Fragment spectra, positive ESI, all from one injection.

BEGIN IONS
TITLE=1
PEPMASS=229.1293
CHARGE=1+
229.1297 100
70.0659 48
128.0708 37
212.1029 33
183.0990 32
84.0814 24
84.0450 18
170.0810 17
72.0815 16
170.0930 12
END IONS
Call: Ion C9H17N4O3+, likely [M+H]+ of C9H16N4O3; structure open. RT = 1.8 min.
Fragment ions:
229.1297 C9H17N4O3+ precursor
212.1029 C9H14N3O3+ (NH3 lost)
170.0930 C7H12N3O2+ (C2H5NO lost)
170.0810 C8H12NO3+ (CH5N3 lost)
128.0708 C6H10NO2+
84.0814 C5H10N+
84.0450 C4H6NO+
72.0815 C4H10N+
70.0659 C4H8N+

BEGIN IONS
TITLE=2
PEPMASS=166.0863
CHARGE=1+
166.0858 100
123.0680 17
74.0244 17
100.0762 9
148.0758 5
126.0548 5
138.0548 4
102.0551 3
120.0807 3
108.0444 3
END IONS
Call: The ion is C9H12NO2+. RT = 1.9 min.
Fragment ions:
166.0858 C9H12NO2+ precursor
148.0758 C9H10NO+ (H2O lost)
138.0548 C7H8NO2+ (C2H4 lost)
126.0548 C6H8NO2+ (C3H4 lost)
123.0680 C7H9NO+•
120.0807 C8H10N+ (CH2O2 lost)
108.0444 C6H6NO+ (C3H6O lost)
102.0551 C4H8NO2+ (C5H4 lost)
100.0762 C5H10NO+ (C4H2O lost)
74.0244 C2H4NO2+ (C7H8 lost)

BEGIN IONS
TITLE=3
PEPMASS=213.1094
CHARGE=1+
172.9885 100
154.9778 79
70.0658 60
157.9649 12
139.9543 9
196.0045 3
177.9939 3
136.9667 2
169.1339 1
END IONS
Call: Not annotated. RT = 1.9 min

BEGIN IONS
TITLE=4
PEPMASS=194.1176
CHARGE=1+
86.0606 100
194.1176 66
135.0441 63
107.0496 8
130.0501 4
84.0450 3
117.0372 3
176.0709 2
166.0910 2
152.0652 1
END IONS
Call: The ion is C11H16NO2+. RT = 2.1 min.
Fragment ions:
194.1176 C11H16NO2+ precursor
135.0441 C8H7O2+ (C3H9N lost)
107.0496 C7H7O+ (C4H9NO lost)
86.0606 C4H8NO+

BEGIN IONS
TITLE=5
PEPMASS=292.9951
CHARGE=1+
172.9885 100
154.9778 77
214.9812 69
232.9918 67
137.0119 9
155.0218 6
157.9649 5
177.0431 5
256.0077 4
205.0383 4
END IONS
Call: Not annotated. RT = 2.1 min

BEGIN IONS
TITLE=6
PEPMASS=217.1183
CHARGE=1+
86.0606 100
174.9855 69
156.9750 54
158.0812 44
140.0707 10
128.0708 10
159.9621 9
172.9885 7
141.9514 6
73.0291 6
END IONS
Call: The ion is C9H17N2O4+. Class: Carboxylic acids and derivatives. RT = 2.1 min.
Fragment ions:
158.0812 C7H12NO3+ (C2H5NO lost)
140.0707 C7H10NO2+ (C2H7NO2 lost)
128.0708 C6H10NO2+ (C3H7NO2 lost)
86.0606 C4H8NO+
73.0291 C3H5O2+

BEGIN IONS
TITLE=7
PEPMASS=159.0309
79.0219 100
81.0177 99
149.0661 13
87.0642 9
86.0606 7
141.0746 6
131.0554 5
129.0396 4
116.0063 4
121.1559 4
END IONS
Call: Unknown. RT = 2.2 min

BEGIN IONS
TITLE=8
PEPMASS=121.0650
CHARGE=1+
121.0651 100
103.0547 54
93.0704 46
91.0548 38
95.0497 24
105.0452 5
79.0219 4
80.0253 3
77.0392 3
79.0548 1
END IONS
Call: The ion is C8H9O+. RT = 2.3 min.
Fragment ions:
121.0651 C8H9O+ precursor
103.0547 C8H7+ (H2O lost)
95.0497 C6H7O+ (C2H2 lost)
93.0704 C7H9+ (CO lost)
91.0548 C7H7+ (CH2O lost)
77.0392 C6H5+ (C2H4O lost)

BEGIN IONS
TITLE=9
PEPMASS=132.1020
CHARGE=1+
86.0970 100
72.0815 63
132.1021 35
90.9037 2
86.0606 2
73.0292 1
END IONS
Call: Ion C6H14NO2+, likely [M+H]+ of C6H13NO2; structure open. Class: Carboxylic acids and derivatives. RT = 2.3 min.
Candidates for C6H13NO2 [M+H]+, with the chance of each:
Norleucine, CCCCC(N)C(=O)O: 29%
Leucine, CC(C)CC(N)C(=O)O: 3%
Isoleucine, CCC(C)C(N)C(=O)O: 3%
something else: 65%
Fragment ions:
132.1021 C6H14NO2+ precursor
86.0970 C5H12N+ (CH2O2 lost)
72.0815 C4H10N+ (C2H4O2 lost)

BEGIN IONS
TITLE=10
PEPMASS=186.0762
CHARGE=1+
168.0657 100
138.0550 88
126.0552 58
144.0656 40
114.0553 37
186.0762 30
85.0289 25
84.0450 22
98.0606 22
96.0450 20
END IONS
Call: The ion is C8H12NO4+. RT = 2.4 min.
Fragment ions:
186.0762 C8H12NO4+ precursor
168.0657 C8H10NO3+ (H2O lost)
144.0656 C6H10NO3+ (C2H2O lost)
138.0550 C7H8NO2+ (CH4O2 lost)
126.0552 C6H8NO2+ (C2H4O2 lost)
114.0553 C5H8NO2+ (C3H4O2 lost)
98.0606 C5H8NO+ (C3H4O3 lost)
96.0450 C5H6NO+ (C3H6O3 lost)
85.0289 C4H5O2+
84.0450 C4H6NO+

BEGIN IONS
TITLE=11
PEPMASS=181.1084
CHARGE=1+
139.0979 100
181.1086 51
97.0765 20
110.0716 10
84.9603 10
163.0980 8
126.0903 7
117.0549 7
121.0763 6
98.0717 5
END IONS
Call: The ion is C8H13N4O+. RT = 2.4 min.
Fragment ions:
181.1086 C8H13N4O+ precursor
163.0980 C8H11N4+ (H2O lost)
139.0979 C6H11N4+ (C2H2O lost)
121.0763 C7H9N2+ (CH4N2O lost)
110.0716 C5H8N3+ (C3H5NO lost)
98.0717 C4H8N3+ (C4H5NO lost)
97.0765 C5H9N2+ (C3H4N2O lost)

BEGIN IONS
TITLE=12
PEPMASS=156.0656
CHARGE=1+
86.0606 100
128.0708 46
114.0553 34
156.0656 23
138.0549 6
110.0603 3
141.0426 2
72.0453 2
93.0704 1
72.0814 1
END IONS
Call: The ion is C7H10NO3+. RT = 2.4 min.
Candidates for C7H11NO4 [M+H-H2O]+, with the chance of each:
Oxaceprol, CC(=O)N1CC(O)CC1C(=O)O: 30%
something else: 70%
Fragment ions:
156.0656 C7H10NO3+ precursor
138.0549 C7H8NO2+ (H2O lost)
128.0708 C6H10NO2+ (CO lost)
114.0553 C5H8NO2+ (C2H2O lost)
86.0606 C4H8NO+ (C3H2O2 lost)

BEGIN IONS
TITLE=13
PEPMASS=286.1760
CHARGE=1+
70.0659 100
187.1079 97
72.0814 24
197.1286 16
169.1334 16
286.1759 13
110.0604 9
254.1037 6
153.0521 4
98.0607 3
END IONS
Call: Ion C13H24N3O4+, likely [M+H]+ of C13H23N3O4; structure open. RT = 2.4 min.
Candidates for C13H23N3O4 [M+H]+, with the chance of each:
Val-Pro-Ala, CC(NC(=O)C1CCCN1C(=O)C(N)C(C)C)C(=O)O: 46%
something else: 54%
Fragment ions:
286.1759 C13H24N3O4+ precursor
197.1286 C10H17N2O2+ (C3H7NO2 lost)
187.1079 C8H15N2O3+ (C5H9NO lost)
169.1334 C9H17N2O+
110.0604 C6H8NO+
72.0814 C4H10N+
70.0659 C4H8N+

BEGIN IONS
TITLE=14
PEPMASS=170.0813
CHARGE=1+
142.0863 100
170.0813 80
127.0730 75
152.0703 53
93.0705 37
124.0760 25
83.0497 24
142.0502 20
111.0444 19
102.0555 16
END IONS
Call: The ion is C8H12NO3+. RT = 2.4 min.
Fragment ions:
170.0813 C8H12NO3+ precursor
152.0703 C8H10NO2+ (H2O lost)
142.0863 C7H12NO2+ (CO lost)
142.0502 C6H8NO3+ (C2H4 lost)
124.0760 C7H10NO+ (CH2O2 lost)
111.0444 C6H7O2+ (C2H5NO lost)
102.0555 C4H8NO2+ (C4H4O lost)
93.0705 C7H9+ (CH3NO3 lost)
83.0497 C5H7O+ (C3H5NO2 lost)

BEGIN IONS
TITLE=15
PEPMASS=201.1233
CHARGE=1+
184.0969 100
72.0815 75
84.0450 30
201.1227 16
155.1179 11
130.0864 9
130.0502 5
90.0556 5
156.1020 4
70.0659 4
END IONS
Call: Ion C9H17N2O3+, likely [M+H]+ of C9H16N2O3; structure open. RT = 2.4 min.
Candidates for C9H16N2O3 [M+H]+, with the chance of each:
2-amino-5-oxo-5-pyrrolidin-1-ylpentanoic acid, NC(CCC(=O)N1CCCC1)C(=O)O (in silico): 19%
something else: 81%
Fragment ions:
201.1227 C9H17N2O3+ precursor
184.0969 C9H14NO3+ (NH3 lost)
156.1020 C8H14NO2+ (CH3NO lost)
155.1179 C8H15N2O+ (CH2O2 lost)
130.0864 C6H12NO2+ (C3H5NO lost)
130.0502 C5H8NO3+ (C4H9N lost)
90.0556 C3H8NO2+
84.0450 C4H6NO+
72.0815 C4H10N+

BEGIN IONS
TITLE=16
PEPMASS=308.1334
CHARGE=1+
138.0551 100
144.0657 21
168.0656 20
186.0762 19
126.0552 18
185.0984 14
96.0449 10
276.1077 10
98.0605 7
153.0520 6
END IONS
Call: Ion C12H22NO8+, likely [M+H]+ of C12H21NO8; structure open. Class: Organooxygen compounds. RT = 2.5 min.
Candidates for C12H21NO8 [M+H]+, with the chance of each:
COC1OC(CO)C(O)C(OC(C)C(=O)O)C1NC(C)=O: 47%
something else: 53%
Fragment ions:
276.1077 C11H18NO7+ (CH4O lost)
186.0762 C8H12NO4+
168.0656 C8H10NO3+
144.0657 C6H10NO3+
138.0551 C7H8NO2+
126.0552 C6H8NO2+
98.0605 C5H8NO+
96.0449 C5H6NO+

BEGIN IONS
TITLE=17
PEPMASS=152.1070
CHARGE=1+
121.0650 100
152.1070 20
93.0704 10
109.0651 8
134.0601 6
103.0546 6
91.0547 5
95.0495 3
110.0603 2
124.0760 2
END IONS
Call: The ion is C9H14NO+. RT = 2.5 min.
Fragment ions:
152.1070 C9H14NO+ precursor
121.0650 C8H9O+ (CH5N lost)
109.0651 C7H9O+ (C2H5N lost)
103.0546 C8H7+ (CH7NO lost)
93.0704 C7H9+ (C2H5NO lost)
91.0547 C7H7+ (C2H7NO lost)

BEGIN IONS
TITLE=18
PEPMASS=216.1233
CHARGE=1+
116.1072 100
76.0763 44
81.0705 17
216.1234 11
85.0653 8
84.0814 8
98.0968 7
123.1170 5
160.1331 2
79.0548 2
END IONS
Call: The ion is C10H18NO4+. RT = 2.6 min.
Fragment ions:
216.1234 C10H18NO4+ precursor
123.1170 C9H15+ (CH3NO4 lost)
116.1072 C6H14NO+
98.0968 C6H12N+
85.0653 C5H9O+
84.0814 C5H10N+
81.0705 C6H9+
76.0763 C3H10NO+

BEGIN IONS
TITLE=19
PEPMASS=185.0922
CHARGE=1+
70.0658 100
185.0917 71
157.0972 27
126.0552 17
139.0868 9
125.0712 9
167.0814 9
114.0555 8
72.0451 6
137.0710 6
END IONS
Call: The ion is C8H13N2O3+. RT = 2.6 min.
Fragment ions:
185.0917 C8H13N2O3+ precursor
167.0814 C8H11N2O2+ (H2O lost)
157.0972 C7H13N2O2+ (CO lost)
139.0868 C7H11N2O+ (CH2O2 lost)
137.0710 C7H9N2O+ (CH4O2 lost)
126.0552 C6H8NO2+ (C2H5NO lost)
125.0712 C6H9N2O+ (C2H4O2 lost)
114.0555 C5H8NO2+ (C3H5NO lost)
72.0451 C3H6NO+
70.0658 C4H8N+

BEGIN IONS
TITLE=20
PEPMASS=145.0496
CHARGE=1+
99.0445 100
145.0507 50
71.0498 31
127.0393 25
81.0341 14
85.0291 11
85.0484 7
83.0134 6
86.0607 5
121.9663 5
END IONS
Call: The ion is C6H9O4+. RT = 2.7 min.
Fragment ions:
145.0507 C6H9O4+ precursor
127.0393 C6H7O3+ (H2O lost)
99.0445 C5H7O2+ (CH2O2 lost)
85.0291 C4H5O2+ (C2H4O2 lost)
83.0134 C4H3O2+ (C2H6O2 lost)
81.0341 C5H5O+ (CH2O2 + H2O lost)
71.0498 C4H7O+ (C2H2O3 lost)

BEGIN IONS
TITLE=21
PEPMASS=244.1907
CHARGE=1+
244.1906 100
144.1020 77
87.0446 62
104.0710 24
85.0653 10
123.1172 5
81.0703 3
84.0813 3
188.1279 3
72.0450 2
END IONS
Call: Ion C13H26NO3+, likely [M+H]+ of C13H25NO3; structure open. RT = 2.7 min.
Candidates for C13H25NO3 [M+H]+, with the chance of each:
CC(=O)OCCN1C(C)(C)CC(O)CC1(C)C (in silico): 13%
CC1(C)CC(O)CC(C)(C)N1CCCC(=O)O: 6%
something else: 81%
Fragment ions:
244.1906 C13H26NO3+ precursor
144.1020 C7H14NO2+
123.1172 C9H15+
104.0710 C4H10NO2+
87.0446 C4H7O2+
85.0653 C5H9O+
84.0813 C5H10N+
81.0703 C6H9+

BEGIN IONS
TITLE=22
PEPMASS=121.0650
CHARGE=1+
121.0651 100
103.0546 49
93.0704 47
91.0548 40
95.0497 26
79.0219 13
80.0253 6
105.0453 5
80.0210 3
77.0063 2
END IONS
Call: The ion is C8H9O+. RT = 2.9 min.
Fragment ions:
121.0651 C8H9O+ precursor
103.0546 C8H7+ (H2O lost)
95.0497 C6H7O+ (C2H2 lost)
93.0704 C7H9+ (CO lost)
91.0548 C7H7+ (CH2O lost)

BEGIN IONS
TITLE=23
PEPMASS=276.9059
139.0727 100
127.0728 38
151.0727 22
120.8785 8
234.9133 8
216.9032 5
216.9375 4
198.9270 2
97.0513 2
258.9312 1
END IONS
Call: Not annotated. RT = 3.0 min

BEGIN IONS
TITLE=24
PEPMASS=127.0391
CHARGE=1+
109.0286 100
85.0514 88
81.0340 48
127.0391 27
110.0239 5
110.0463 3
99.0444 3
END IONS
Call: The ion is C6H7O3+. RT = 3.1 min.
Fragment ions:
127.0391 C6H7O3+ precursor
109.0286 C6H5O2+ (H2O lost)
81.0340 C5H5O+ (CH2O2 lost)

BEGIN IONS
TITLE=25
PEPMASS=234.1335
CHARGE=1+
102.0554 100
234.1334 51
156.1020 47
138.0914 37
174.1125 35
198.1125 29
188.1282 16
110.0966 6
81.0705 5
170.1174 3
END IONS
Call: Ion C10H20NO5+, likely [M+H]+ of C10H19NO5; structure open. RT = 3.1 min.
Fragment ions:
234.1334 C10H20NO5+ precursor
198.1125 C10H16NO3+ (2 H2O lost)
188.1282 C9H18NO3+ (CH2O2 lost)
174.1125 C8H16NO3+ (C2H4O2 lost)
156.1020 C8H14NO2+ (C2H6O3 lost)
138.0914 C8H12NO+ (C2H8O4 lost)
110.0966 C7H12N+
102.0554 C4H8NO2+
81.0705 C6H9+

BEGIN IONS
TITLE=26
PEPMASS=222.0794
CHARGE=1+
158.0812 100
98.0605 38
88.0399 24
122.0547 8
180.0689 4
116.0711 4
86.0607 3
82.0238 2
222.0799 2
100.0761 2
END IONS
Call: Ion C8H16NO4S+, likely [M+H]+ of C8H15NO4S; structure open. Class: Carboxylic acids and derivatives. RT = 3.1 min.
Fragment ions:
222.0799 C8H16NO4S+ precursor
180.0689 C6H14NO3S+ (C2H2O lost)
158.0812 C7H12NO3+ (CH4OS lost)
98.0605 C5H8NO+
88.0399 C3H6NO2+

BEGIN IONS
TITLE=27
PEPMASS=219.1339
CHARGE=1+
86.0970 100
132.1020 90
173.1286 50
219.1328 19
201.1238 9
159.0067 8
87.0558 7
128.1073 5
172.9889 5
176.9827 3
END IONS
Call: Ion C9H19N2O4+, likely [M+H]+ of C9H18N2O4; structure open. Class: Carboxylic acids and derivatives. RT = 3.2 min.
Candidates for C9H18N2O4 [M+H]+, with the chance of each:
Serylleucine, CC(C)CC(NC(=O)C(N)CO)C(=O)O: 30%
Ser-Ile, CCC(C)C(NC(=O)C(N)CO)C(=O)O: 6%
something else: 64%
Fragment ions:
219.1328 C9H19N2O4+ precursor
201.1238 C9H17N2O3+ (H2O lost)
173.1286 C8H17N2O2+ (CH2O2 lost)
132.1020 C6H14NO2+ (C3H5NO2 lost)
128.1073 C7H14NO+ (C2H5NO3 lost)
87.0558 C3H7N2O+
86.0970 C5H12N+

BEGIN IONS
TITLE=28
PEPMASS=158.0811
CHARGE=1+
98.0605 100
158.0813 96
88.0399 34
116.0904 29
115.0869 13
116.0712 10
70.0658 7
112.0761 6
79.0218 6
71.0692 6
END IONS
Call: The ion is C7H12NO3+. RT = 3.2 min.
Fragment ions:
158.0813 C7H12NO3+ precursor
116.0712 C5H10NO2+ (C2H2O lost)
112.0761 C6H10NO+ (CH2O2 lost)
98.0605 C5H8NO+ (C2H4O2 lost)
88.0399 C3H6NO2+ (C4H6O lost)
70.0658 C4H8N+ (C3H4O3 lost)

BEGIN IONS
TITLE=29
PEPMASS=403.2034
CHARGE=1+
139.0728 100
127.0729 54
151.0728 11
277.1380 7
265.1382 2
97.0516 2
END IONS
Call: No confident match or formula. RT = 3.3 min

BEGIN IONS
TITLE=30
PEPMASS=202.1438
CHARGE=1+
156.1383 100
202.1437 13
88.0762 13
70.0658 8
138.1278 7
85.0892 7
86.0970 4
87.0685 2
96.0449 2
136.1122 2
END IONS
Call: Ion C10H20NO3+, likely [M+H]+ of C10H19NO3; structure open. RT = 3.5 min.
Candidates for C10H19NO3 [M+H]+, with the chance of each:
CC(=O)C(C)NC(CC(C)C)C(=O)O (in silico): 8%
CCC(C)C(NC(C)C(C)=O)C(=O)O (in silico): 7%
something else: 85%
Fragment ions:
202.1437 C10H20NO3+ precursor
156.1383 C9H18NO+ (CH2O2 lost)
138.1278 C9H16N+ (CH2O2 + H2O lost)
88.0762 C4H10NO+
70.0658 C4H8N+

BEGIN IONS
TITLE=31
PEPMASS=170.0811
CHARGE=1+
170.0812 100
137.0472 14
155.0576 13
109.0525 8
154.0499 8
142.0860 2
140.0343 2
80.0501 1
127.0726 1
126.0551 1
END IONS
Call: Ion C8H12NO3+, likely [M+H]+ of C8H11NO3; structure open. RT = 3.5 min.
Fragment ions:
170.0812 C8H12NO3+ precursor
155.0576 C7H9NO3+•
154.0499 C7H8NO3+ (CH4 lost)
142.0860 C7H12NO2+ (CO lost)
140.0343 C6H6NO3+ (C2H6 lost)
137.0472 C7H7NO2+•
126.0551 C6H8NO2+ (C2H4O lost)
109.0525 C6H7NO+•
80.0501 C5H6N+ (C3H6O3 lost)

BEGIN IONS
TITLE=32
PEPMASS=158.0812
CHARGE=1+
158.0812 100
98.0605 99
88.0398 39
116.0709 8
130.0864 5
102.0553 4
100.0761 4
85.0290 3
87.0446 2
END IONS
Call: The ion is C7H12NO3+. RT = 3.6 min.
Fragment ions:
158.0812 C7H12NO3+ precursor
130.0864 C6H12NO2+ (CO lost)
116.0709 C5H10NO2+ (C2H2O lost)
102.0553 C4H8NO2+ (C3H4O lost)
100.0761 C5H10NO+ (C2H2O2 lost)
98.0605 C5H8NO+ (C2H4O2 lost)
88.0398 C3H6NO2+ (C4H6O lost)

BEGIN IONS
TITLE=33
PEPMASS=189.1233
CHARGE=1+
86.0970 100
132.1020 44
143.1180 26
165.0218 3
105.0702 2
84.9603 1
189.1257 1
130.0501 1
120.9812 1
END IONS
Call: Ion C8H17N2O3+, likely [M+H]+ of C8H16N2O3; structure open. RT = 3.6 min.
Candidates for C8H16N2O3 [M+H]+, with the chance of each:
Gly-Ile, CCC(C)C(NC(=O)CN)C(=O)O: 16%
Gly-Leu, CC(C)CC(NC(=O)CN)C(=O)O: 12%
something else: 72%
Fragment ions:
189.1257 C8H17N2O3+ precursor
143.1180 C7H15N2O+ (CH2O2 lost)
132.1020 C6H14NO2+ (C2H3NO lost)
86.0970 C5H12N+

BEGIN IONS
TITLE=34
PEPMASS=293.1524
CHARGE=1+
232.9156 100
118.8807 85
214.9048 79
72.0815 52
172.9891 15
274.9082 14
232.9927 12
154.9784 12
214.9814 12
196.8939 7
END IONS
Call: No confident match or formula. RT = 3.6 min

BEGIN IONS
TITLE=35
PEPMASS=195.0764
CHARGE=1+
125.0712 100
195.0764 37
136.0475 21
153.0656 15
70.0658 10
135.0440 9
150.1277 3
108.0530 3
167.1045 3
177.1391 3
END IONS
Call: The ion is C9H11N2O3+. RT = 3.6 min.
Candidates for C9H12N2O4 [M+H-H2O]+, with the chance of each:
O=C(O)CC1NC(=O)C2CCCN2C1=O: 27%
something else: 73%
Fragment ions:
195.0764 C9H11N2O3+ precursor
153.0656 C7H9N2O2+ (C2H2O lost)
135.0440 C8H7O2+ (CH4N2O lost)
125.0712 C6H9N2O+ (C3H2O2 lost)
70.0658 C4H8N+

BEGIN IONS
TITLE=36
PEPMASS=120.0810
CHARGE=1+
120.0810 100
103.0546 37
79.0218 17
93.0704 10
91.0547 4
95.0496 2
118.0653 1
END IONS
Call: The ion is C8H10N+. RT = 3.7 min.
Fragment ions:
120.0810 C8H10N+ precursor
103.0546 C8H7+ (NH3 lost)
93.0704 C7H9+ (HCN lost)
91.0547 C7H7+ (CH3N lost)

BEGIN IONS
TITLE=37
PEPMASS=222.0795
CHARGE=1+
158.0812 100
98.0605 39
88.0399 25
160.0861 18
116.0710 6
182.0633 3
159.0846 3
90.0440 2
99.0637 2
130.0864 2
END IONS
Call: Ion C8H16NO4S+, likely [M+H]+ of C8H15NO4S; structure open. RT = 3.7 min.
Fragment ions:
158.0812 C7H12NO3+ (CH4OS lost)
116.0710 C5H10NO2+
98.0605 C5H8NO+
88.0399 C3H6NO2+

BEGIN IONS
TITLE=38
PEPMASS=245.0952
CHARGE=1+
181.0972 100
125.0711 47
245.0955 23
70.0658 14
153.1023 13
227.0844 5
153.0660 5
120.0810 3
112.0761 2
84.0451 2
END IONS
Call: Ion C10H17N2O3S+, likely [M+H]+ of C10H16N2O3S; structure open. RT = 3.8 min.
Candidates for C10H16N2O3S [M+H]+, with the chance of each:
Cyclo(L-Pro-OMet), C[S+]([O-])CCC1NC(=O)C2CCCN2C1=O: 49%
something else: 51%
Fragment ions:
245.0955 C10H17N2O3S+ precursor
181.0972 C9H13N2O2+ (CH4OS lost)
153.1023 C8H13N2O+ (C2H4O2S lost)
153.0660 C7H9N2O2+ (C3H8OS lost)
125.0711 C6H9N2O+
70.0658 C4H8N+

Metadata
Species named by the depositors: Streptomyces
Mass spectrometer: Q Exactive
Sample: extract: methanol
Data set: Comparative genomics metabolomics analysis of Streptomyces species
